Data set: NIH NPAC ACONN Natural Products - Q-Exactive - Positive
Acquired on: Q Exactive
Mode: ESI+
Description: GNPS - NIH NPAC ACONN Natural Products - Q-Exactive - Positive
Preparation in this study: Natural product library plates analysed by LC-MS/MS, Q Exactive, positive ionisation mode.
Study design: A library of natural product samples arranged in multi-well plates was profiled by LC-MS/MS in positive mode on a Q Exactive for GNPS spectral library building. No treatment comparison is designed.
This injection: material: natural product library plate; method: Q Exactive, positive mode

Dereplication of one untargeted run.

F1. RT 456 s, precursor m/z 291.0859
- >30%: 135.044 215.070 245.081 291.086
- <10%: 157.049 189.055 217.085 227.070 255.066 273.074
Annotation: C15H15O6+; most likely C15H14O6 as [M+H]+. No structure assigned.
Annotated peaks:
- m/z 135.044 C8H7O2+
- m/z 215.070 C13H11O3+ (loss of C2H4O3)
- m/z 227.070 C14H11O3+ (loss of CH2O2 + H2O)
- m/z 245.081 C14H13O4+ (loss of CH2O2)
- m/z 255.066 C15H11O4+ (loss of 2 H2O)
- m/z 291.086 precursor

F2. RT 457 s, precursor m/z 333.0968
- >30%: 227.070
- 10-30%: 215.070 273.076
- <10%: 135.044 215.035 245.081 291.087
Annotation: C17H17O7+; most likely C17H16O7 as [M+H]+. No structure assigned.
Annotated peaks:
- m/z 135.044 C8H7O2+
- m/z 215.070 C13H11O3+
- m/z 227.070 C14H11O3+
- m/z 245.081 C14H13O4+ (loss of C3H4O3)
- m/z 273.076 C15H13O5+ (loss of C2H4O2)
- m/z 291.087 C15H15O6+ (loss of C2H2O)

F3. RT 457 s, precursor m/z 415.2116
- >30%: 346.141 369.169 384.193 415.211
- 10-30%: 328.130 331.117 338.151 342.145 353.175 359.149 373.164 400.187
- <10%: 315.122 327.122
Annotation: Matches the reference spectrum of Schizandrin. Formula C24H32O7, ion [M+H-H2O]+, structure COc1cc2c(c(OC)c1OC)-c1c(cc(OC)c(OC)c1OC)CC(C)(O)C(C)C2. Class: Tannins.
Annotated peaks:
- m/z 315.122 C18H19O5+
- m/z 327.122 C19H19O5+ (loss of C5H12O)
- m/z 328.130 C19H20O5+•
- m/z 331.117 C18H19O6+ (loss of C6H12)
- m/z 338.151 C21H22O4+•
- m/z 342.145 C20H22O5+•
- m/z 346.141 C19H22O6+•
- m/z 353.175 C22H25O4+ (loss of C2H6O2)
- m/z 359.149 C20H23O6+ (loss of C4H8)
- m/z 369.169 C22H25O5+ (loss of C2H6O)
- m/z 373.164 C21H25O6+ (loss of C3H6)
- m/z 384.193 C23H28O5+•
- m/z 400.187 C23H28O6+•
- m/z 415.211 precursor

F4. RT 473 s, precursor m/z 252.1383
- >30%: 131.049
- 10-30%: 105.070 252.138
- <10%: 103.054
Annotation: The ion is C17H18NO+. Likely class: Cinnamic acids and derivatives.
Annotated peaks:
- m/z 103.054 C8H7+
- m/z 105.070 C8H9+
- m/z 131.049 C9H7O+
- m/z 252.138 precursor

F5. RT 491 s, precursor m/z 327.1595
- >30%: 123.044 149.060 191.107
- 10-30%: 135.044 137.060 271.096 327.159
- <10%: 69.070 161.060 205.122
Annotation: Formula C20H22O4, ion [M+H]+. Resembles Preglabridin (c1(O)ccc2c(c1CC=C(C)C)OCC(c1ccc(O)cc1O)C2) but not peak for peak; possibly an isomer. Belongs to Phenylpropanoids and polyketides / Isoflavonoids.
Annotated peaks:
- m/z 123.044 C7H7O2+
- m/z 135.044 C8H7O2+
- m/z 137.060 C8H9O2+
- m/z 149.060 C9H9O2+
- m/z 161.060 C10H9O2+
- m/z 191.107 C12H15O2+
- m/z 271.096 C16H15O4+ (loss of C4H8)
- m/z 327.159 precursor

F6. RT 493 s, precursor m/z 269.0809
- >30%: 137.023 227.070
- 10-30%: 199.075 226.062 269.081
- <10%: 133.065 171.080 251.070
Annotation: The ion is C16H13O4+.
Annotated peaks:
- m/z 133.065 C9H9O+
- m/z 137.023 C7H5O3+
- m/z 199.075 C13H11O2+ (loss of C3H2O2)
- m/z 226.062 C14H10O3+•
- m/z 227.070 C14H11O3+ (loss of C2H2O)
- m/z 251.070 C16H11O3+ (loss of H2O)
- m/z 269.081 precursor

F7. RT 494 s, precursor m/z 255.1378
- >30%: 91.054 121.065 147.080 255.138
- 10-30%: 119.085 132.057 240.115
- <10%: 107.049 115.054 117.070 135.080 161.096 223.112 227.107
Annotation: The ion is C17H19O2+.
Annotated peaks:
- m/z 91.054 C7H7+
- m/z 107.049 C7H7O+
- m/z 115.054 C9H7+
- m/z 117.070 C9H9+
- m/z 119.085 C9H11+
- m/z 121.065 C8H9O+
- m/z 132.057 C9H8O+•
- m/z 135.080 C9H11O+
- m/z 147.080 C10H11O+
- m/z 161.096 C11H13O+ (loss of C6H6O)
- m/z 223.112 C16H15O+ (loss of CH4O)
- m/z 227.107 C15H15O2+ (loss of C2H4)
- m/z 240.115 C16H16O2+•
- m/z 255.138 precursor

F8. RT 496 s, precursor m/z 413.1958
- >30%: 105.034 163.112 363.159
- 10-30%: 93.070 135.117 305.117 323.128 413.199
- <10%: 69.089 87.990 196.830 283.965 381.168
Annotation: Tentative composition C24H29O6+. Another ion of the same compound would help confirm this.
Annotated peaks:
- m/z 93.070 C7H9+
- m/z 105.034 C7H5O+
- m/z 135.117 C10H15+
- m/z 163.112 C11H15O+
- m/z 323.128 C20H19O4+ (loss of C4H10O2)
- m/z 363.159 C23H23O4+ (loss of CH6O2)
- m/z 381.168 C23H25O5+ (loss of CH4O)
- m/z 413.199 precursor

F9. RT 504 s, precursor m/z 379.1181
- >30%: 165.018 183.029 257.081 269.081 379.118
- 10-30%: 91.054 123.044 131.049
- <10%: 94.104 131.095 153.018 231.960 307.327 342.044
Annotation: C22H18O6, [M+H]+: 6-[(2,3-dihydroxyphenyl)methyl]-5,7-dihydroxy-2-phenyl-2,3-dihydrochromen-4-one or an isomer (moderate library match). O=C1CC(c2ccccc2)Oc2cc(O)c(Cc3cccc(O)c3O)c(O)c21. (Phenylpropanoids and polyketides > Diarylheptanoids).
Annotated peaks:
- m/z 123.044 C7H7O2+
- m/z 131.049 C9H7O+
- m/z 153.018 C7H5O4+
- m/z 165.018 C8H5O4+
- m/z 183.029 C8H7O5+
- m/z 257.081 C15H13O4+
- m/z 269.081 C16H13O4+
- m/z 379.118 precursor

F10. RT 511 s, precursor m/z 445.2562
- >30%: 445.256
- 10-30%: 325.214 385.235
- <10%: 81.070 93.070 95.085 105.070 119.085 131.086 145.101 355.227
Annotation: C24H38NaO6+; most likely C24H38O6 as [M+Na]+. No structure assigned. Likely class: Prenol lipids.
Annotated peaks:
- m/z 95.085 C7H11+
- m/z 105.070 C8H9+
- m/z 131.086 C10H11+
- m/z 325.214 C20H30NaO2+
- m/z 385.235 C22H34NaO4+ (loss of C2H4O2)
- m/z 445.256 precursor

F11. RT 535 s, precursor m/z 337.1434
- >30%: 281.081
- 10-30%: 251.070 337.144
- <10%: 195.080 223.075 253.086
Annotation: The ion is C21H21O4+.
Annotated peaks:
- m/z 223.075 C15H11O2+
- m/z 251.070 C16H11O3+ (loss of C5H10O)
- m/z 253.086 C16H13O3+ (loss of C5H8O)
- m/z 281.081 C17H13O4+ (loss of C4H8)
- m/z 337.144 precursor
Chance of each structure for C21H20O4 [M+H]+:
- COc1ccc(-c2cc(=O)oc3cc4c(cc23)CCC(C)(C)O4)cc1 (11%)
- something else (89%)

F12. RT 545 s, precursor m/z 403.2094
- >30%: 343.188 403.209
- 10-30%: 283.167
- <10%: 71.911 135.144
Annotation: The ion is C21H32NaO6+.
Annotated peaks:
- m/z 283.167 C17H24NaO2+
- m/z 343.188 C19H28NaO4+ (loss of C2H4O2)
- m/z 403.209 precursor

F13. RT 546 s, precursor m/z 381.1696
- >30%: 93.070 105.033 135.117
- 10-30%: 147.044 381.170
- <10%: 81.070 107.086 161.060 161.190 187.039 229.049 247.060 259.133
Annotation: The ion is C23H25O5+. Likely class: Benzene and substituted derivatives.
Annotated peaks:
- m/z 93.070 C7H9+
- m/z 105.033 C7H5O+
- m/z 107.086 C8H11+
- m/z 135.117 C10H15+
- m/z 147.044 C9H7O2+
- m/z 161.060 C10H9O2+
- m/z 187.039 C11H7O3+
- m/z 229.049 C13H9O4+
- m/z 247.060 C13H11O5+
- m/z 259.133 C16H19O3+
- m/z 381.170 precursor

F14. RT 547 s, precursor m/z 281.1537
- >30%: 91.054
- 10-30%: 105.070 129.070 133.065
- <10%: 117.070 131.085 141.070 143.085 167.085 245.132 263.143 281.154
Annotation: C19H21O2+; most likely C19H20O2 as [M+H]+. No structure assigned.
Annotated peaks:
- m/z 91.054 C7H7+
- m/z 105.070 C8H9+
- m/z 117.070 C9H9+
- m/z 129.070 C10H9+
- m/z 133.065 C9H9O+
- m/z 141.070 C11H9+
- m/z 143.085 C11H11+
- m/z 167.085 C13H11+
- m/z 245.132 C19H17+ (loss of 2 H2O)
- m/z 263.143 C19H19O+ (loss of H2O)
- m/z 281.154 precursor

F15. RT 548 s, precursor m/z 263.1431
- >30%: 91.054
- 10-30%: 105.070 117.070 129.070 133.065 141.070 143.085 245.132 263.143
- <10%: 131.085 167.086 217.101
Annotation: C19H19O+; most likely C19H18O as [M+H]+. No structure assigned. Likely class: Diarylheptanoids.
Annotated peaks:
- m/z 91.054 C7H7+
- m/z 105.070 C8H9+
- m/z 117.070 C9H9+
- m/z 129.070 C10H9+
- m/z 133.065 C9H9O+
- m/z 141.070 C11H9+
- m/z 143.085 C11H11+
- m/z 167.086 C13H11+ (loss of C6H8O)
- m/z 217.101 C17H13+ (loss of C2H6O)
- m/z 245.132 C19H17+ (loss of H2O)
- m/z 263.143 precursor
Chance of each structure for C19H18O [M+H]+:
- O=C(C=CCCc1ccccc1)C=Cc1ccccc1 (in silico) (15%)
- something else (85%)

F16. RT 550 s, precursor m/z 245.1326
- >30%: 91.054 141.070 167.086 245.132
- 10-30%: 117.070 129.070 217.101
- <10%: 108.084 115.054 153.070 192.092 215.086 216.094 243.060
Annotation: The ion is C19H17+.
Annotated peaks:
- m/z 91.054 C7H7+
- m/z 115.054 C9H7+
- m/z 117.070 C9H9+
- m/z 129.070 C10H9+
- m/z 141.070 C11H9+
- m/z 153.070 C12H9+ (loss of C7H8)
- m/z 167.086 C13H11+ (loss of C6H6)
- m/z 215.086 C17H11+ (loss of C2H6)
- m/z 217.101 C17H13+ (loss of C2H4)
- m/z 245.132 precursor

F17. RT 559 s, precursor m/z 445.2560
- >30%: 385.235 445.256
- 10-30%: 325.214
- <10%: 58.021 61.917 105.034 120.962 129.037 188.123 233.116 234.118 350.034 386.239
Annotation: The ion is C24H38NaO6+.
Annotated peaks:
- m/z 105.034 C7H5O+
- m/z 233.116 C12H18NaO3+
- m/z 325.214 C20H30NaO2+
- m/z 385.235 C22H34NaO4+ (loss of C2H4O2)
- m/z 445.256 precursor
Chance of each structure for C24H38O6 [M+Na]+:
- CC(=O)OCC=C1CCC(OC(C)=O)C(C)(CCCC(C)C(=O)CC=C(C)C)OC1 (11%)
- hirsutalin O, C=C1CC2OC(C3C(C(C)C)CCC(C)(OC(C)=O)C23)C(C)(O)CCC1OC(C)=O (4%)
- something else (85%)

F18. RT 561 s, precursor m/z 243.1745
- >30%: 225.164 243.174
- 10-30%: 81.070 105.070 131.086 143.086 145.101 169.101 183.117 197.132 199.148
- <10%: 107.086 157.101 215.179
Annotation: The ion is C17H23O+.
Annotated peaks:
- m/z 81.070 C6H9+
- m/z 105.070 C8H9+
- m/z 107.086 C8H11+
- m/z 131.086 C10H11+
- m/z 143.086 C11H11+
- m/z 145.101 C11H13+ (loss of C6H10O)
- m/z 157.101 C12H13+ (loss of C5H10O)
- m/z 169.101 C13H13+ (loss of C4H10O)
- m/z 183.117 C14H15+ (loss of C3H8O)
- m/z 197.132 C15H17+ (loss of C2H6O)
- m/z 199.148 C15H19+ (loss of C2H4O)
- m/z 215.179 C16H23+ (loss of CO)
- m/z 225.164 C17H21+ (loss of H2O)
- m/z 243.174 precursor

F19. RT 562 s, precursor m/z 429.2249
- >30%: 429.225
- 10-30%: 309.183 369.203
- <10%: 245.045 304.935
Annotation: The ion is C23H34NaO6+.
Annotated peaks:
- m/z 309.183 C19H26NaO2+
- m/z 369.203 C21H30NaO4+ (loss of C2H4O2)
- m/z 429.225 precursor

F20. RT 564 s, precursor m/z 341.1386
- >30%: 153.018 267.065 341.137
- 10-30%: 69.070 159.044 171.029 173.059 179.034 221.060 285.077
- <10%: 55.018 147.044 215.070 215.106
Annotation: Tentative: 5,7-dihydroxy-2-[4-hydroxy-3-(3-methylbut-2-enyl)phenyl]-2,3-dihydrochromen-4-one (C20H20O5, [M+H]+), CC(C)=CCc1cc(C2CC(=O)c3c(O)cc(O)cc3O2)ccc1O, or a close isomer. Class: Phenylpropanoids and polyketides / Flavonoids.
Annotated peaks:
- m/z 153.018 C7H5O4+
- m/z 159.044 C10H7O2+
- m/z 173.059 C11H9O2+
- m/z 179.034 C9H7O4+
- m/z 215.070 C13H11O3+
- m/z 215.106 C14H15O2+
- m/z 221.060 C15H9O2+
- m/z 267.065 C16H11O4+ (loss of C4H10O)
- m/z 285.077 C16H13O5+ (loss of C4H8)
- m/z 341.137 precursor

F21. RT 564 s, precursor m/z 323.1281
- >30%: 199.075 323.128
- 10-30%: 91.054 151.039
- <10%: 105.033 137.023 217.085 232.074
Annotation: C20H19O4+; most likely C20H18O4 as [M+H]+. No structure assigned.
Annotated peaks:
- m/z 91.054 C7H7+
- m/z 151.039 C8H7O3+
- m/z 199.075 C13H11O2+
- m/z 217.085 C13H13O3+
- m/z 323.128 precursor

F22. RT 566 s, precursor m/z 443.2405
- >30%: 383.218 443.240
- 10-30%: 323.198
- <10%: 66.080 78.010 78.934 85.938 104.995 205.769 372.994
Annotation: The ion is C24H36NaO6+.
Annotated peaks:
- m/z 104.995 C4H2NaO2+
- m/z 323.198 C20H28NaO2+
- m/z 383.218 C22H32NaO4+ (loss of C2H4O2)
- m/z 443.240 precursor
Chance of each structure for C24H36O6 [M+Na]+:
- CC(=O)OC1CC2CC3(CC(O)C4C(C)(C)C(OC(C)=O)CCC4(C)C13)C(=O)C2C (9%)
- C=C1CC2OC(C3C(C(C)C)CCC(C)(OC(C)=O)C23)C(C)(OC(C)=O)CCC1=O (6%)
- something else (85%)

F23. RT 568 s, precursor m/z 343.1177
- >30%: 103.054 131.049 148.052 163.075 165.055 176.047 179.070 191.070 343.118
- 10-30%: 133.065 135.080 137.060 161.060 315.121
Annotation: The ion is C19H19O6+.
Annotated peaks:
- m/z 103.054 C8H7+
- m/z 131.049 C9H7O+
- m/z 133.065 C9H9O+
- m/z 135.080 C9H11O+
- m/z 137.060 C8H9O2+
- m/z 148.052 C9H8O2+•
- m/z 161.060 C10H9O2+
- m/z 163.075 C10H11O2+
- m/z 165.055 C9H9O3+
- m/z 176.047 C10H8O3+•
- m/z 179.070 C10H11O3+
- m/z 191.070 C11H11O3+
- m/z 315.121 C18H19O5+ (loss of CO)
- m/z 343.118 precursor

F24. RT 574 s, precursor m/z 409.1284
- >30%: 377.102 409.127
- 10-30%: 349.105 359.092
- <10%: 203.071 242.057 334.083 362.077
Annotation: The ion is C23H21O7+.
Annotated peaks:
- m/z 203.071 C12H11O3+
- m/z 359.092 C22H15O5+ (loss of CH6O2)
- m/z 377.102 C22H17O6+ (loss of CH4O)
- m/z 409.127 precursor

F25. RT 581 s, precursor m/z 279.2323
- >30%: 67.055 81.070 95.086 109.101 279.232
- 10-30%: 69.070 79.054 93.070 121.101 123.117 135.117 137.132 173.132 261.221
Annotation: The ion is C18H31O2+. Likely class: Fatty Acyls.
Annotated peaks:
- m/z 67.055 C5H7+
- m/z 69.070 C5H9+
- m/z 79.054 C6H7+
- m/z 81.070 C6H9+
- m/z 93.070 C7H9+
- m/z 95.086 C7H11+
- m/z 109.101 C8H13+
- m/z 121.101 C9H13+
- m/z 123.117 C9H15+
- m/z 135.117 C10H15+
- m/z 137.132 C10H17+
- m/z 261.221 C18H29O+ (loss of H2O)
- m/z 279.232 precursor

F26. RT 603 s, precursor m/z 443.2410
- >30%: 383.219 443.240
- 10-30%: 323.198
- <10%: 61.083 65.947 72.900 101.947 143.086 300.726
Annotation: The ion is C24H36NaO6+.
Annotated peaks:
- m/z 143.086 C11H11+
- m/z 323.198 C20H28NaO2+
- m/z 383.219 C22H32NaO4+ (loss of C2H4O2)
- m/z 443.240 precursor
Chance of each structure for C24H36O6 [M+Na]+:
- CC(=O)OC1CC2CC3(CC(O)C4C(C)(C)C(OC(C)=O)CCC4(C)C13)C(=O)C2C (9%)
- CC(=O)OC1(C)CCC(=O)C(C)=CC2OC1C1C(C(C)C)CCC(C)(OC(C)=O)C21 (4%)
- something else (87%)

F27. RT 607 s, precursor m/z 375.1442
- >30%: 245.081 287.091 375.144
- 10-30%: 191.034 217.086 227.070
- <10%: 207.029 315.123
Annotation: C20H23O7+; most likely C20H22O7 as [M+H]+. No structure assigned. Likely class: Coumarins and derivatives.
Annotated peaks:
- m/z 191.034 C10H7O4+
- m/z 217.086 C13H13O3+
- m/z 227.070 C14H11O3+
- m/z 245.081 C14H13O4+
- m/z 287.091 C16H15O5+ (loss of C4H8O2)
- m/z 315.123 C18H19O5+ (loss of C2H4O2)
- m/z 375.144 precursor
Chance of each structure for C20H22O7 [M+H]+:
- CC(=O)OC(C)(C)C1Oc2cc3oc(=O)ccc3cc2C1OC(=O)C(C)C (23%)
- CC(=O)OC1c2cc3ccc(=O)oc3cc2OC1C(C)(C)OC(=O)C(C)C (in silico) (10%)
- CC(=O)OC(C)(C)C1Oc2ccc3ccc(=O)oc3c2C1OC(=O)C(C)C (4%)
- something else (63%)

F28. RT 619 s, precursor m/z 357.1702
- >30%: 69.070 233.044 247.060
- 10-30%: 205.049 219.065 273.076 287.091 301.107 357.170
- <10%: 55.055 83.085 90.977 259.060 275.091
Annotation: C21H25O5+; most likely C21H24O5 as [M+H]+. No structure assigned. Likely class: Prenol lipids.
Annotated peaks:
- m/z 55.055 C4H7+
- m/z 69.070 C5H9+
- m/z 83.085 C6H11+
- m/z 205.049 C11H9O4+
- m/z 219.065 C12H11O4+
- m/z 233.044 C12H9O5+
- m/z 247.060 C13H11O5+
- m/z 259.060 C14H11O5+ (loss of C7H14)
- m/z 273.076 C15H13O5+ (loss of C6H12)
- m/z 275.091 C15H15O5+ (loss of C6H10)
- m/z 287.091 C16H15O5+ (loss of C5H10)
- m/z 301.107 C17H17O5+ (loss of C4H8)
- m/z 357.170 precursor
Chance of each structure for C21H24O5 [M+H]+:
- CC(C)=CCCC(C)=CCC1=C(O)c2cc(O)c(C)c(O)c2C(=O)C1=O (23%)
- C=CC(C)(CCC=C(C)C)c1c(O)cc2c(c1O)C(=O)C(C)=C(O)C2=O (in silico) (7%)
- something else (70%)

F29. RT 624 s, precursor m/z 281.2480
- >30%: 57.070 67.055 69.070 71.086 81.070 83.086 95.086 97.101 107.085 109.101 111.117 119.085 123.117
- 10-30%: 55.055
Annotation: The ion is C18H33O2+. Likely class: Fatty Acyls.
Annotated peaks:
- m/z 55.055 C4H7+
- m/z 57.070 C4H9+
- m/z 67.055 C5H7+
- m/z 69.070 C5H9+
- m/z 71.086 C5H11+
- m/z 81.070 C6H9+
- m/z 83.086 C6H11+
- m/z 95.086 C7H11+
- m/z 97.101 C7H13+
- m/z 107.085 C8H11+
- m/z 109.101 C8H13+
- m/z 111.117 C8H15+
- m/z 119.085 C9H11+
- m/z 123.117 C9H15+

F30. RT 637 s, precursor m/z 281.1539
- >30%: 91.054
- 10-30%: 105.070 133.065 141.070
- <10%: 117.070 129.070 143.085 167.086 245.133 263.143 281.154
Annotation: C19H21O2+; most likely C19H20O2 as [M+H]+. No structure assigned.
Annotated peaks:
- m/z 91.054 C7H7+
- m/z 105.070 C8H9+
- m/z 117.070 C9H9+
- m/z 129.070 C10H9+
- m/z 133.065 C9H9O+
- m/z 141.070 C11H9+
- m/z 143.085 C11H11+
- m/z 245.133 C19H17+ (loss of 2 H2O)
- m/z 263.143 C19H19O+ (loss of H2O)
- m/z 281.154 precursor

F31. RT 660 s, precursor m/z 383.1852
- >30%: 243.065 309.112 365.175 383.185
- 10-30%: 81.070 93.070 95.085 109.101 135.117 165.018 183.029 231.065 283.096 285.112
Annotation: The ion is C23H27O5+. Likely class: Benzene and substituted derivatives.
Annotated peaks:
- m/z 81.070 C6H9+
- m/z 93.070 C7H9+
- m/z 95.085 C7H11+
- m/z 109.101 C8H13+
- m/z 135.117 C10H15+
- m/z 165.018 C8H5O4+
- m/z 183.029 C8H7O5+
- m/z 231.065 C13H11O4+
- m/z 243.065 C14H11O4+
- m/z 283.096 C17H15O4+
- m/z 285.112 C17H17O4+ (loss of C6H10O)
- m/z 309.112 C19H17O4+ (loss of C4H10O)
- m/z 365.175 C23H25O4+ (loss of H2O)
- m/z 383.185 precursor

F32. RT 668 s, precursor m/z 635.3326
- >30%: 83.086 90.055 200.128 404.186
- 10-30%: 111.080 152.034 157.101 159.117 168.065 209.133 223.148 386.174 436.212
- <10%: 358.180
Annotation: The ion is C36H47N2O8+. Likely class: Carboxylic acids and derivatives.
Annotated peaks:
- m/z 83.086 C6H11+
- m/z 90.055 C3H8NO2+
- m/z 111.080 C7H11O+
- m/z 152.034 C7H6NO3+
- m/z 157.101 C12H13+
- m/z 159.117 C12H15+
- m/z 168.065 C8H10NO3+
- m/z 200.128 C10H18NO3+
- m/z 209.133 C16H17+
- m/z 223.148 C17H19+
- m/z 358.180 C24H24NO2+
- m/z 386.174 C25H24NO3+
- m/z 404.186 C25H26NO4+
- m/z 436.212 C26H30NO5+

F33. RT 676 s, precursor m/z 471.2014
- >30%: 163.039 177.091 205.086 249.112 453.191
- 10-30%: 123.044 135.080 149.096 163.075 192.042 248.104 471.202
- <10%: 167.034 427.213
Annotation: Level 2: C26H30O8 | [M+H]+ | C(C)CCCc1c(Oc2cc(O)cc3cc(CCCCC)oc(=O)c23)c(O)cc(O)c1C(=O)O. (Phenylpropanoids and polyketides / Isocoumarins and derivatives).
Annotated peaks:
- m/z 123.044 C7H7O2+
- m/z 135.080 C9H11O+
- m/z 149.096 C10H13O+
- m/z 163.039 C9H7O3+
- m/z 163.075 C10H11O2+
- m/z 167.034 C8H7O4+
- m/z 177.091 C11H13O2+
- m/z 192.042 C10H8O4+•
- m/z 205.086 C12H13O3+
- m/z 248.104 C14H16O4+•
- m/z 249.112 C14H17O4+
- m/z 427.213 C25H31O6+ (loss of CO2)
- m/z 453.191 C26H29O7+ (loss of H2O)
- m/z 471.202 precursor
